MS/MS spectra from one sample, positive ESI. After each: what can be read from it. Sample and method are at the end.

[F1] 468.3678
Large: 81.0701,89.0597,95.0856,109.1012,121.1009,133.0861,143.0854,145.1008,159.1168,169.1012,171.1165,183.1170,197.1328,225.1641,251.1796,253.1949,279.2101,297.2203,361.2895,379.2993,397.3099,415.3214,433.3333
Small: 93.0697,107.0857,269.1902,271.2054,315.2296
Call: C27H50NO5+; most likely C27H46O5 as [M+NH4]+. No structure assigned. Class: Steroids and steroid derivatives. Estimated probability 0.94. Retention 4.7 min.
Peak assignments: 415.3214 C27H43O3+ (2 H2O + NH3 lost); 397.3099 C27H41O2+ (H9NO3 lost); 379.2993 C27H39O+ (H11NO4 lost); 253.1949 C19H25+; 251.1796 C19H23+; 225.1641 C17H21+; 197.1328 C15H17+; 183.1170 C14H15+; 171.1165 C13H15+; 169.1012 C13H13+; 159.1168 C12H15+; 145.1008 C11H13+; 143.0854 C11H11+; 121.1009 C9H13+; 109.1012 C8H13+; 107.0857 C8H11+; 95.0856 C7H11+; 93.0697 C7H9+; 81.0701 C6H9+

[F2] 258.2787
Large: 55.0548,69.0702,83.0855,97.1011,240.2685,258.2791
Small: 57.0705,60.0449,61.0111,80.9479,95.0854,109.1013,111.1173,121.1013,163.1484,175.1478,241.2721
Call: C16H36NO+; most likely C16H35NO as [M+H]+. No structure assigned. Estimated probability 0.97. Retention 4.8 min.
Structure candidates for C16H35NO [M+H]+, most likely first: 1-aminohexadecan-2-ol, CCCCCCCCCCCCCCC(O)CN (22%); CCCCCCCCCCCCC(O)CCCN (in silico) (3%); something else (75%)
Peak assignments: 258.2791 C16H36NO+ (precursor); 240.2685 C16H34N+ (H2O lost); 109.1013 C8H13+ (C8H23NO lost); 97.1011 C7H13+ (C9H23NO lost); 95.0854 C7H11+ (C9H25NO lost); 83.0855 C6H11+ (C10H25NO lost); 69.0702 C5H9+ (C11H27NO lost); 55.0548 C4H7+

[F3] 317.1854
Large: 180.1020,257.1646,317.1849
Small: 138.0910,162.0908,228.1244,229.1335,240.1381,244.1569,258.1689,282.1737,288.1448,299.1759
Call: C18H25N2O3+; most likely C18H24N2O3 as [M+H]+. No structure assigned. Class: Tetrapyrroles and derivatives. Estimated probability 0.99. Retention 4.8 min.
Peak assignments: 317.1849 C18H25N2O3+ (precursor); 257.1646 C16H21N2O+ (C2H4O2 lost); 180.1020 C10H14NO2+ (C8H11NO lost); 162.0908 C10H12NO+ (C8H13NO2 lost)

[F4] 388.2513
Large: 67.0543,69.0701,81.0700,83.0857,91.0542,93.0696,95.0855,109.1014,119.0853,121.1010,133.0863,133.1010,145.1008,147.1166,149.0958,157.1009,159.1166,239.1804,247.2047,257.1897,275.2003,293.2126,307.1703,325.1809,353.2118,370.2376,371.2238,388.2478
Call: Ion formula probably C20H38NO4S+. Estimated probability 0.79. Retention 4.8 min.
Peak assignments: 388.2478 C20H38NO4S+ (precursor); 371.2238 C20H35O4S+ (NH3 lost); 275.2003 C18H27O2+ (C2H11NO2S lost); 257.1897 C18H25O+ (C2H13NO3S lost); 247.2047 C17H27O+ (C3H11NO3S lost); 239.1804 C18H23+ (C2H15NO4S lost); 159.1166 C12H15+; 157.1009 C12H13+; 149.0958 C10H13O+; 147.1166 C11H15+; 145.1008 C11H13+; 133.1010 C10H13+; 121.1010 C9H13+; 119.0853 C9H11+; 109.1014 C8H13+; 95.0855 C7H11+; 93.0696 C7H9+; 91.0542 C7H7+; 83.0857 C6H11+; 81.0700 C6H9+; 69.0701 C5H9+; 67.0543 C5H7+

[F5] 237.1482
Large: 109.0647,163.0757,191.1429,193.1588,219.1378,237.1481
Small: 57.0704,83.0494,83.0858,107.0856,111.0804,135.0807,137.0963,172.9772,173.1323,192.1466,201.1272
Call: The ion is C14H21O3+. Estimated probability 1.00. Retention 4.8 min.
Peak assignments: 237.1481 C14H21O3+ (precursor); 219.1378 C14H19O2+ (H2O lost); 201.1272 C14H17O+ (2 H2O lost); 193.1588 C13H21O+ (CO2 lost); 191.1429 C13H19O+ (CH2O2 lost); 173.1323 C13H17+ (CH2O2 + H2O lost); 163.0757 C10H11O2+ (C4H10O lost); 135.0807 C9H11O+ (C5H10O2 lost); 109.0647 C7H9O+ (C7H12O2 lost); 83.0494 C5H7O+ (C9H14O2 lost); 57.0704 C4H9+ (C10H12O3 lost)

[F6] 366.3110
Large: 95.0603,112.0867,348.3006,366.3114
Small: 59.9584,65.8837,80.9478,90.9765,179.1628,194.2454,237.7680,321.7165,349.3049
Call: C21H40N3O2+; most likely C21H39N3O2 as [M+H]+. No structure assigned. Class: Fatty Acyls. Estimated probability 0.96. Retention 4.8 min.
Peak assignments: 366.3114 C21H40N3O2+ (precursor); 348.3006 C21H38N3O+ (H2O lost); 112.0867 C5H10N3+; 95.0603 C5H7N2+

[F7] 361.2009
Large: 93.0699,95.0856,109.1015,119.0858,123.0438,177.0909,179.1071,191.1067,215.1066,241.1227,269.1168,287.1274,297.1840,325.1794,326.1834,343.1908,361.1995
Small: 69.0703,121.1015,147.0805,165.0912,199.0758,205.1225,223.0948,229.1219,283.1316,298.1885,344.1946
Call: The ion is C21H29O5+. Estimated probability 1.00. Retention 4.8 min.
Peak assignments: 361.1995 C21H29O5+ (precursor); 343.1908 C21H27O4+ (H2O lost); 325.1794 C21H25O3+ (2 H2O lost); 297.1840 C20H25O2+ (CH2O2 + H2O lost); 287.1274 C17H19O4+ (C4H10O lost); 241.1227 C16H17O2+ (C5H12O3 lost); 215.1066 C14H15O2+ (C7H14O3 lost); 205.1225 C13H17O2+ (C8H12O3 lost); 199.0758 C13H11O2+ (C8H18O3 lost); 191.1067 C12H15O2+ (C9H14O3 lost); 179.1071 C11H15O2+ (C10H14O3 lost); 177.0909 C11H13O2+ (C10H16O3 lost); 165.0912 C10H13O2+ (C11H16O3 lost); 147.0805 C10H11O+; 123.0438 C7H7O2+; 121.1015 C9H13+; 119.0858 C9H11+; 109.1015 C8H13+; 95.0856 C7H11+; 93.0699 C7H9+; 69.0703 C5H9+

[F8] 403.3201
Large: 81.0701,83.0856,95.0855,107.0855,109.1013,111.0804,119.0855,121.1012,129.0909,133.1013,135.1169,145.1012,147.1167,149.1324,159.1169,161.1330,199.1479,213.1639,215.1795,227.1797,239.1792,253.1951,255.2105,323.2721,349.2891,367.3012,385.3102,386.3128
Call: The ion is C26H43O3+. Class: Steroids and steroid derivatives. Estimated probability 1.00. Retention 4.8 min.
Peak assignments: 385.3102 C26H41O2+ (H2O lost); 349.2891 C26H37+ (3 H2O lost); 323.2721 C24H35+ (C2H8O3 lost); 255.2105 C19H27+ (C7H16O3 lost); 227.1797 C17H23+ (C9H20O3 lost); 215.1795 C16H23+ (C10H20O3 lost); 213.1639 C16H21+ (C10H22O3 lost); 199.1479 C15H19+; 161.1330 C12H17+; 159.1169 C12H15+; 149.1324 C11H17+; 147.1167 C11H15+; 145.1012 C11H13+; 135.1169 C10H15+; 133.1013 C10H13+; 129.0909 C7H13O2+; 121.1012 C9H13+; 119.0855 C9H11+; 111.0804 C7H11O+; 109.1013 C8H13+; 107.0855 C8H11+; 95.0855 C7H11+; 83.0856 C6H11+; 81.0701 C6H9+

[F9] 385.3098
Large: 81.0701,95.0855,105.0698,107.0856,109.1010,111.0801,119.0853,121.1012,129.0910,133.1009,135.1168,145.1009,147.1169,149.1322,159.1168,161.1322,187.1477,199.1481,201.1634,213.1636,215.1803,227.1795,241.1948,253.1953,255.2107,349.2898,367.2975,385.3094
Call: The ion is C26H41O2+. Class: Steroids and steroid derivatives. Estimated probability 1.00. May be an in-source fragment of F8. Retention 4.8 min.
Peak assignments: 385.3094 C26H41O2+ (precursor); 349.2898 C26H37+ (2 H2O lost); 255.2107 C19H27+ (C7H14O2 lost); 253.1953 C19H25+ (C7H16O2 lost); 241.1948 C18H25+ (C8H16O2 lost); 227.1795 C17H23+ (C9H18O2 lost); 215.1803 C16H23+ (C10H18O2 lost); 213.1636 C16H21+ (C10H20O2 lost); 201.1634 C15H21+ (C11H20O2 lost); 199.1481 C15H19+ (C11H22O2 lost); 187.1477 C14H19+ (C12H22O2 lost); 161.1322 C12H17+; 159.1168 C12H15+; 149.1322 C11H17+; 147.1169 C11H15+; 145.1009 C11H13+; 135.1168 C10H15+; 133.1009 C10H13+; 129.0910 C7H13O2+; 121.1012 C9H13+; 119.0853 C9H11+; 111.0801 C7H11O+; 109.1010 C8H13+; 107.0856 C8H11+; 105.0698 C8H9+; 95.0855 C7H11+; 81.0701 C6H9+

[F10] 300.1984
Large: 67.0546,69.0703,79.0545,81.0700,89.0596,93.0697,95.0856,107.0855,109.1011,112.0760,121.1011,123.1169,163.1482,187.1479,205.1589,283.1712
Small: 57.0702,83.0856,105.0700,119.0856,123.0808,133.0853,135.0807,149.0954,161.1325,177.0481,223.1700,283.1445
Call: The ion is C16H30NO2S+. Estimated probability 0.93. Retention 4.9 min.
Peak assignments: 223.1700 C14H23O2+ (C2H7NS lost); 205.1589 C14H21O+ (C2H9NOS lost); 187.1479 C14H19+ (C2H11NO2S lost); 163.1482 C12H19+ (C4H11NO2S lost); 161.1325 C12H17+ (C4H13NO2S lost); 149.0954 C10H13O+ (C6H17NOS lost); 135.0807 C9H11O+ (C7H19NOS lost); 123.1169 C9H15+ (C7H15NO2S lost); 123.0808 C8H11O+ (C8H19NOS lost); 121.1011 C9H13+ (C7H17NO2S lost); 119.0856 C9H11+ (C7H19NO2S lost); 112.0760 C6H10NO+ (C10H20OS lost); 109.1011 C8H13+ (C8H17NO2S lost); 107.0855 C8H11+ (C8H19NO2S lost); 105.0700 C8H9+ (C8H21NO2S lost); 95.0856 C7H11+; 93.0697 C7H9+; 83.0856 C6H11+; 81.0700 C6H9+; 79.0545 C6H7+; 69.0703 C5H9+; 67.0546 C5H7+; 57.0702 C4H9+

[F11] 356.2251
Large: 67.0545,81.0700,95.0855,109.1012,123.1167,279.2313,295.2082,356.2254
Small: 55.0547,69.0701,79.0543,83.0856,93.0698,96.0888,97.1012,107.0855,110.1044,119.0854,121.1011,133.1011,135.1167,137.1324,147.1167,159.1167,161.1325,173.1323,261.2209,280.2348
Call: The ion is C19H34NO3S+. Estimated probability 0.97. Retention 4.9 min.
Peak assignments: 356.2254 C19H34NO3S+ (precursor); 295.2082 C18H31OS+ (CH3NO2 lost); 279.2313 C18H31O2+ (CH3NOS lost); 261.2209 C18H29O+ (CH5NO2S lost); 137.1324 C10H17+; 135.1167 C10H15+; 123.1167 C9H15+; 121.1011 C9H13+; 109.1012 C8H13+; 107.0855 C8H11+; 97.1012 C7H13+; 95.0855 C7H11+; 93.0698 C7H9+; 83.0856 C6H11+; 81.0700 C6H9+; 69.0701 C5H9+; 67.0545 C5H7+

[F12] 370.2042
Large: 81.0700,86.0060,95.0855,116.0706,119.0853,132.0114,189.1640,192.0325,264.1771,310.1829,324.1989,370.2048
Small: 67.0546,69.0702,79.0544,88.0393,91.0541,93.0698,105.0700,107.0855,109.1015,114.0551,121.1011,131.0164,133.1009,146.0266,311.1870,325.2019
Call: C19H32NO4S+; most likely C19H31NO4S as [M+H]+. No structure assigned. Class: Carboxylic acids and derivatives. Estimated probability 0.88. Retention 4.9 min.
Peak assignments: 370.2048 C19H32NO4S+ (precursor); 324.1989 C18H30NO2S+ (CH2O2 lost); 310.1829 C17H28NO2S+ (C2H4O2 lost); 264.1771 C16H26NS+ (C3H6O4 lost); 192.0325 C6H10NO4S+ (C13H22 lost); 189.1640 C14H21+ (C5H11NO4S lost); 146.0266 C5H8NO2S+; 133.1009 C10H13+; 132.0114 C4H6NO2S+; 131.0164 C5H7O2S+; 121.1011 C9H13+; 119.0853 C9H11+; 116.0706 C5H10NO2+; 114.0551 C5H8NO2+; 109.1015 C8H13+; 107.0855 C8H11+; 105.0700 C8H9+; 95.0855 C7H11+; 93.0698 C7H9+; 91.0541 C7H7+; 88.0393 C3H6NO2+; 86.0060 C3H4NS+; 81.0700 C6H9+; 79.0544 C6H7+; 69.0702 C5H9+; 67.0546 C5H7+

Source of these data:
Organism: Homo sapiens
MS platform: Q Exactive
Preparation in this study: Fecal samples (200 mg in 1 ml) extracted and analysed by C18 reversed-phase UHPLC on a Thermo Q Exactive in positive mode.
Sample metadata: material: stool; treatment: stored in buffer; method: C18 RP UHPLC positive, Q Exactive
Study: Neurogerm Core buffer-stored samples.
